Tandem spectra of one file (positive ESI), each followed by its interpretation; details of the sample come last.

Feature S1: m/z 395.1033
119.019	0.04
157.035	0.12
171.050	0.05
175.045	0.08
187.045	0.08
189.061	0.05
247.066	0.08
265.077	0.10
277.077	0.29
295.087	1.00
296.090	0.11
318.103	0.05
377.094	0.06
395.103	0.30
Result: Formula C14H15FN8O3S ([M+H]+), rings plus double bonds: 11. No structure assigned. Retention 22 s.
Annotated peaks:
  395.103 precursor
  377.094 C14H14FN8O2S+ loss of H2O
  295.087 C12H15N4O3S+
  247.066 C8H12FN4O2S+
  189.061 C6H10FN4S+
  187.045 C6H8FN4S+
  175.045 C5H8FN4S+

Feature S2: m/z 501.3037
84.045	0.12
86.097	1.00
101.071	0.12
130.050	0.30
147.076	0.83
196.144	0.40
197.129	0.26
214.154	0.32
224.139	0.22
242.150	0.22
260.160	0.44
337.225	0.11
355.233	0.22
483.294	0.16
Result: Ion C22H41N6O7+, likely [M+H]+ of C22H40N6O7; structure open. (p = 0.98). Retention 136 s.
Annotated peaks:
  483.294 C22H39N6O6+ loss of H2O
  260.160 C11H22N3O4+
  242.150 C11H20N3O3+
  224.139 C11H18N3O2+
  197.129 C10H17N2O2+
  196.144 C10H18N3O+
  147.076 C5H11N2O3+
  130.050 C5H8NO3+
  101.071 C4H9N2O+
  86.097 C5H12N+
  84.045 C4H6NO+
Candidates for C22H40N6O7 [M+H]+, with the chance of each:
  CC(C)CC(NC(=O)C(N)CCC(N)=O)C(=O)NC(CC(C)C)C(=O)NC(CCC(N)=O)C(=O)O (in silico) (11%)
  CCC(C)C(NC(=O)C(N)CCC(N)=O)C(=O)NC(CC(C)C)C(=O)NC(CCC(N)=O)C(=O)O (in silico) (4%)
  something else (85%)

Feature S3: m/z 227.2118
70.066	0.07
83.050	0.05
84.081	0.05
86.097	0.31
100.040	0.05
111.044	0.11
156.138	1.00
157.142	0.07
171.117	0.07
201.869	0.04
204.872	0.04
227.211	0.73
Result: Ion formula C13H27N2O+; adduct and structure open. (p = 0.99). Retention 144 s.
Annotated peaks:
  227.211 precursor
  156.138 C9H18NO+ loss of C4H9N
  86.097 C5H12N+
  84.081 C5H10N+
  83.050 C5H7O+
  70.066 C4H8N+

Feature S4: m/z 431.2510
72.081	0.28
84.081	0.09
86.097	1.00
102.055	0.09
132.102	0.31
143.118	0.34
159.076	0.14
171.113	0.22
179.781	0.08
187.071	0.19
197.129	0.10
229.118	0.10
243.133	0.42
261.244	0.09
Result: Ion C19H35N4O7+, likely [M+H]+ of C19H34N4O7; structure open. (p = 0.97). Retention 153 s.
Annotated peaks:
  243.133 C11H19N2O4+
  197.129 C10H17N2O2+
  187.071 C7H11N2O4+
  171.113 C8H15N2O2+
  159.076 C6H11N2O3+
  143.118 C7H15N2O+
  132.102 C6H14NO2+
  102.055 C4H8NO2+
  86.097 C5H12N+
  84.081 C5H10N+
  72.081 C4H10N+

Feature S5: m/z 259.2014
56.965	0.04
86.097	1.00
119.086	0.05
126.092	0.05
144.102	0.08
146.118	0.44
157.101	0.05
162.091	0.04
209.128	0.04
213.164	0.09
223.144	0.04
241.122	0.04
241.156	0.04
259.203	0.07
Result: Ion C13H27N2O3+, likely [M+H]+ of C13H26N2O3; structure open. (p = 0.95). Retention 188 s.
Annotated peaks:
  259.203 precursor
  146.118 C7H16NO2+
  144.102 C7H14NO2+
  126.092 C7H12NO+
  119.086 C9H11+
  86.097 C5H12N+
Candidates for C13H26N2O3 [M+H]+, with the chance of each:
  Leu-leu-ome, COC(=O)C(CC(C)C)NC(=O)C(N)CC(C)C (10%)
  something else (90%)

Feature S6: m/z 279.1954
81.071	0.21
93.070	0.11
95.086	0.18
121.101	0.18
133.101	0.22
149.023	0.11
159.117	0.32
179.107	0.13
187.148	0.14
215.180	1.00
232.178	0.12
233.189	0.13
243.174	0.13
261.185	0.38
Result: Level 3: related to the [M+H-H2O]+ ion of 12,15-dihydroxy-7-methyl-8-oxabicyclo[11.3.0]hexadeca-2,10-dien-9-one, CC1CCCC=CC2CC(O)CC2C(O)C=CC(=O)O1, with +CH4 (+16.0313 Da). That gives C17H27O3+. The link is tentative. Retention 226 s.
Annotated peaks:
  261.185 C17H25O2+ loss of H2O
  243.174 C17H23O+ loss of 2 H2O
  215.180 C16H23+ loss of CH2O2 + H2O
  187.148 C14H19+ loss of C3H8O3
  179.107 C11H15O2+
  159.117 C12H15+
  133.101 C10H13+
  121.101 C9H13+
  95.086 C7H11+
  93.070 C7H9+
  81.071 C6H9+

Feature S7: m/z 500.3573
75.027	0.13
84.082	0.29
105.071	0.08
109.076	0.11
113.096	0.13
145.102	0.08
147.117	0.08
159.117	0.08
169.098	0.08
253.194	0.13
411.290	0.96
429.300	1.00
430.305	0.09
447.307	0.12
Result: Ion formula C27H50NO7+; adduct and structure open. (p = 0.94). Retention 247 s.
Annotated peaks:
  429.300 C27H41O4+ loss of H9NO3
  411.290 C27H39O3+ loss of H11NO4
  159.117 C12H15+
  147.117 C11H15+
  145.102 C11H13+
  113.096 C7H13O+
  105.071 C8H9+

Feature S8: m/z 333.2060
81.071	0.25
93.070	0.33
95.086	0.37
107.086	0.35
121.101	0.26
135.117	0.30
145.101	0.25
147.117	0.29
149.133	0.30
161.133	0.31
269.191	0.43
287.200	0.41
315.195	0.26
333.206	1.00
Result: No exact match. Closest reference: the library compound, C=C1CCC2C(C)(C(=O)O)CCCC2(C)C1CCC(=CCO)CO ([M+H-H2O]+ 319.2268), shifted by +13.9793 (+O -H2). That gives C20H29O4+. Most simply CH2 oxidized to a carbonyl, position undetermined. The formula is firmer than the structure. Retention 255 s.
Annotated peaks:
  333.206 precursor
  315.195 C20H27O3+ loss of H2O
  287.200 C19H27O2+ loss of CH2O2
  269.191 C19H25O+ loss of CH2O2 + H2O
  161.133 C12H17+
  149.133 C11H17+
  147.117 C11H15+
  145.101 C11H13+
  135.117 C10H15+
  121.101 C9H13+
  107.086 C8H11+
  95.086 C7H11+
  93.070 C7H9+
  81.071 C6H9+

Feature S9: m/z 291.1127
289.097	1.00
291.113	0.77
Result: Formula only (level 4): C18H14N2O2, [M+H]+. Retention 261 s.

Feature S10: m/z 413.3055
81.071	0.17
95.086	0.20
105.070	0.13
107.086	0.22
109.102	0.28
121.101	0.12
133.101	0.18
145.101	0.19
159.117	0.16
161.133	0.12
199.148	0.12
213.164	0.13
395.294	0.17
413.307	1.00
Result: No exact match. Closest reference: Dehydroeburicoic acid, C=C(CCC(C(=O)O)C1CCC2(C)C3=CCC4C(C)(CCC(O)C4(C)C)C3=CCC12C)C(C)C ([M+H]+ 469.3676), shifted by -56.0626 (-C4H8). So [M+H]+ of C27H40O3. Treat the relationship as a lead only. Retention 268 s.
Annotated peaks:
  413.307 precursor
  213.164 C16H21+
  199.148 C15H19+
  161.133 C12H17+
  159.117 C12H15+
  145.101 C11H13+
  133.101 C10H13+
  121.101 C9H13+
  109.102 C8H13+
  107.086 C8H11+
  105.070 C8H9+
  95.086 C7H11+
  81.071 C6H9+

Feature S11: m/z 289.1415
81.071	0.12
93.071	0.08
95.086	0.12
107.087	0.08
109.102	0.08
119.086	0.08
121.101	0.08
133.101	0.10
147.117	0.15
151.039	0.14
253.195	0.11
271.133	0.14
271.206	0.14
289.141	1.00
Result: Ion formula C15H22NaO4+; adduct and structure open. Another ion of the same compound would help confirm this. (p = 0.93). Retention 269 s.
Annotated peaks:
  289.141 precursor
  151.039 C8H7O3+
  147.117 C11H15+
  133.101 C10H13+
  121.101 C9H13+
  119.086 C9H11+
  109.102 C8H13+
  107.087 C8H11+
  95.086 C7H11+
  93.071 C7H9+
  81.071 C6H9+

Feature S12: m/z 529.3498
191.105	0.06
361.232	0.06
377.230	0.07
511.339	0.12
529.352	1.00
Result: Ion C30H50NaO6+, likely [M+Na]+ of C30H50O6; structure open. Likely class: Prenol lipids. (p = 0.98). Retention 297 s.
Annotated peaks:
  529.352 precursor
  511.339 C30H48NaO5+ loss of H2O
  377.230 C20H34NaO5+
  191.105 C10H16NaO2+

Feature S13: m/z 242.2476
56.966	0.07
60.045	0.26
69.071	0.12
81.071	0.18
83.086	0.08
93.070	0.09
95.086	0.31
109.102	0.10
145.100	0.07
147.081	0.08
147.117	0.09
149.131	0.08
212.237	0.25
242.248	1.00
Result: Ion formula C15H32NO+; adduct and structure open. (p = 1.00). Retention 302 s.
Annotated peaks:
  242.248 precursor
  212.237 C14H30N+ loss of CH2O
  109.102 C8H13+
  95.086 C7H11+
  93.070 C7H9+
  83.086 C6H11+
  81.071 C6H9+
  69.071 C5H9+
  60.045 C2H6NO+
Candidates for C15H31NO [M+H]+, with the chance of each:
  2-aminopentadec-4-en-1-ol, CCCCCCCCCCC=CCC(N)CO (40%)
  2-oxopentadecanylammonium chloride, CCCCCCCCCCCCCC(=O)CN (4%)
  something else (56%)

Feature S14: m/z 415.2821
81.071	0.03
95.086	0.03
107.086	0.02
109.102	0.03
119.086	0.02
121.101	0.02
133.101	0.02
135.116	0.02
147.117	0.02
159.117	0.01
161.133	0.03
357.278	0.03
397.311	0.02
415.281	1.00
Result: [M+Na]+ of C24H40O4. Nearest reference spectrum Deoxycholic acid, CC(CCC(=O)O)C1CCC2C3CCC4CC(O)CCC4(C)C3CC(O)C12C; the fit is partial, so an isomer is as likely. Retention 305 s.
Annotated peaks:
  415.281 precursor
  357.278 C24H37O2+ loss of H3NaO2
  161.133 C12H17+
  159.117 C12H15+
  147.117 C11H15+
  135.116 C10H15+
  133.101 C10H13+
  121.101 C9H13+
  119.086 C9H11+
  109.102 C8H13+
  107.086 C8H11+
  95.086 C7H11+
  81.071 C6H9+

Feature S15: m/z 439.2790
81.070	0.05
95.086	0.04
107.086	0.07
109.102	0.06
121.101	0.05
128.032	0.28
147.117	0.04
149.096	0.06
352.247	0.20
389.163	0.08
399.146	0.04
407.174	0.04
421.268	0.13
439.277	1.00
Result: Ion C21H40N2NaO6+, likely [M+Na]+ of C21H40N2O6; structure open. (p = 0.95). Retention 361 s.
Annotated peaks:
  439.277 precursor
  421.268 C21H38N2NaO5+ loss of H2O
  352.247 C18H35NNaO4+ loss of C3H5NO2
  149.096 C10H13O+
  147.117 C11H15+
  128.032 C3H7NNaO3+
  121.101 C9H13+
  109.102 C8H13+
  107.086 C8H11+
  95.086 C7H11+
  81.070 C6H9+
Candidates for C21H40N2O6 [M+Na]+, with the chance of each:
  CCCCCCCCCCCCCC(O)CC(=O)NCC(=O)NC(CO)C(=O)O (in silico) (9%)
  CC(C)CCCCCCCCCCC(O)CC(=O)NCC(=O)NC(CO)C(=O)O (in silico) (7%)
  something else (84%)

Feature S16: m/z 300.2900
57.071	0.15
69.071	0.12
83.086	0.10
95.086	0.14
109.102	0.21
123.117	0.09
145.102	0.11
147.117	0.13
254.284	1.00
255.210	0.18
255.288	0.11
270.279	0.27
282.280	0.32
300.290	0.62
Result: Ion C18H38NO2+, likely [M+H]+ of C18H37NO2; structure open. (p = 0.83). Retention 372 s.
Annotated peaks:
  300.290 precursor
  282.280 C18H36NO+ loss of H2O
  270.279 C17H36NO+ loss of CH2O
  254.284 C17H36N+ loss of CH2O2
  147.117 C11H15+
  123.117 C9H15+
  109.102 C8H13+
  95.086 C7H11+
  83.086 C6H11+
  69.071 C5H9+
  57.071 C4H9+
Candidates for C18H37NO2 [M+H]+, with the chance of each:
  2-aminooctadecanoic acid, CCCCCCCCCCCCCCCCC(N)C(=O)O (6%)
  3-dehydro-sphinganine, CCCCCCCCCCCCCCCC(=O)C(N)CO (5%)
  something else (89%)

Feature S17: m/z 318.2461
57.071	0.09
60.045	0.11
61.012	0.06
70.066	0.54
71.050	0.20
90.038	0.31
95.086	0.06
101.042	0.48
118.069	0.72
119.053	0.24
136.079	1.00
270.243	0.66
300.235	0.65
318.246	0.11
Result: Ion C17H36NO2S+, likely [M+H]+ of C17H35NO2S; structure open. (p = 1.00). Retention 380 s.
Annotated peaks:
  318.246 precursor
  300.235 C17H34NOS+ loss of H2O
  270.243 C16H32NO2+ loss of CH4S
  136.079 C5H14NOS+
  119.053 C5H11OS+
  118.069 C5H12NS+
  101.042 C5H9S+
  95.086 C7H11+
  90.038 C3H8NS+
  71.050 C4H7O+
  70.066 C4H8N+
  61.012 C2H5S+
  60.045 C2H6NO+
  57.071 C4H9+
Candidates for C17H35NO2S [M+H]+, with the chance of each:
  N-(1-hydroxy-4-methylsulfanylbutan-2-yl)dodecanamide, CCCCCCCCCCCC(=O)NC(CO)CCSC (23%)
  something else (77%)

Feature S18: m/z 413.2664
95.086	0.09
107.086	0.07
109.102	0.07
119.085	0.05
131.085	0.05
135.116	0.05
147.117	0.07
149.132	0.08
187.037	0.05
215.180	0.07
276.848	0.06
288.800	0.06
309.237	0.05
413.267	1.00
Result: Ion C24H38NaO4+, likely [M+Na]+ of C24H38O4; structure open. (p = 0.94). Retention 388 s.
Annotated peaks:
  413.267 precursor
  215.180 C16H23+
  187.037 C9H8NaO3+
  149.132 C11H17+
  147.117 C11H15+
  135.116 C10H15+
  131.085 C10H11+
  119.085 C9H11+
  109.102 C8H13+
  107.086 C8H11+
  95.086 C7H11+
Candidates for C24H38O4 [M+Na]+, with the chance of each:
  Apocholic acid, CC(CCC(=O)O)C1CCC2=C3CCC4CC(O)CCC4(C)C3CC(O)C21C (30%)
  7alpha-hydroxy-3-oxo-5beta-cholan-24-oate, CC(CCC(=O)O)C1CCC2C3C(O)CC4CC(=O)CCC4(C)C3CCC12C (22%)
  CC(CCC(=O)O)C1CCC2C3CC(=O)C4CC(O)CCC4(C)C3CCC12C (11%)
  3beta,19-Dihydroxychol-5-en-24-oic Acid, CC(CCC(=O)O)C1CCC2C3CC=C4CC(O)CCC4(CO)C3CCC12C (6%)
  COC(=O)CC(C)C1CCC2C3C(O)CC4CC(=O)CCC4(C)C3CCC12C (6%)
  something else (25%)

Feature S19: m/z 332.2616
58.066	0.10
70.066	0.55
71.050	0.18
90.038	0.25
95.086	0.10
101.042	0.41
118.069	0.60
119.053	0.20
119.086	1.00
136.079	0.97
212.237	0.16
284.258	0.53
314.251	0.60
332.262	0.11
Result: Ion C18H38NO2S+, likely [M+H]+ of C18H37NO2S; structure open. (p = 0.98). Retention 395 s.
Annotated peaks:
  332.262 precursor
  314.251 C18H36NOS+ loss of H2O
  212.237 C14H30N+
  136.079 C5H14NOS+
  119.086 C9H11+
  119.053 C5H11OS+
  118.069 C5H12NS+
  101.042 C5H9S+
  95.086 C7H11+
  90.038 C3H8NS+
  71.050 C4H7O+
  70.066 C4H8N+
  58.066 C3H8N+

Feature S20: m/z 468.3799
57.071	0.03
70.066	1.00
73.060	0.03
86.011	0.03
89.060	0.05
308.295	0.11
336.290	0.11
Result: Ion formula C26H50N3O4+; adduct and structure open. (p = 0.93). Retention 425 s.
Annotated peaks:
  336.290 C21H38NO2+
  308.295 C20H38NO+
  70.066 C4H8N+

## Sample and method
Sample origin: Rattus norvegicus
Mass spectrometer: Q Exactive
This injection: extract: methanol-water methanol-water (1:1); material: feces; strain: Sprague Dawley; time: time point 2; method: C18 reverse phase, positive mode, Q Exactive; latitude and longitude as deposited: 42.06 N, 87.67 W; treatment: prebiotic diet (GOS and polydextrose)
Dataset: ONR Primary - Stool and Plasma
